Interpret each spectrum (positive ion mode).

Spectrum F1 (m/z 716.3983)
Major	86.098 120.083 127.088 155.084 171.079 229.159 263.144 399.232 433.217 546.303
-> Unknown. RT = 5.3 min

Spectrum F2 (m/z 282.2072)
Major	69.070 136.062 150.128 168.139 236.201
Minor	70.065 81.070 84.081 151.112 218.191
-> Ion C16H28NO3+, likely [M+H]+ of C16H27NO3; structure open. Estimated probability 0.90. RT = 5.3 min.
Peaks:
  69.070: C5H9+
  70.065: C4H8N+
  81.070: C6H9+
  84.081: C5H10N+
  150.128: C10H16N+
  151.112: C10H15O+
  168.139: C10H18NO+
  218.191: C15H24N+ (loss of CH2O2 + H2O)
  236.201: C15H26NO+ (loss of CH2O2)

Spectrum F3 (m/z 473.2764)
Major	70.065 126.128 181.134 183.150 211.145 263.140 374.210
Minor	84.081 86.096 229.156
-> Ion C25H37N4O5+, likely [M+H]+ of C25H36N4O5; structure open. Likely class: Polypeptides. Estimated probability 0.94. RT = 5.3 min.
Candidates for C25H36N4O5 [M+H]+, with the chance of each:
  CCC(C)C(N)C(=O)N1CCCC1C(=O)N1CCCC1C(=O)NC(Cc1ccccc1)C(=O)O (in silico) 12%
  CC(C)CC(N)C(=O)N1CCCC1C(=O)N1CCCC1C(=O)NC(Cc1ccccc1)C(=O)O (in silico) 6%
  other 82%
Peaks:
  70.065: C4H8N+
  84.081: C5H10N+
  86.096: C5H12N+
  126.128: C8H16N+
  181.134: C10H17N2O+
  183.150: C10H19N2O+
  211.145: C11H19N2O2+
  229.156: C11H21N2O3+
  263.140: C14H19N2O3+

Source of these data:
Organism: Burkholderia
Instrument: Orbitrap ID-X
Study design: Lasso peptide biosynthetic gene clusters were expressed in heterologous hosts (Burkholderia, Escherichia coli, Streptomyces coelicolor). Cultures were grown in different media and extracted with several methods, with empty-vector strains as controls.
Medium: 2S4G
Method: Orbitrap ID-X LC-MS/MS
Extract: butanol
Study: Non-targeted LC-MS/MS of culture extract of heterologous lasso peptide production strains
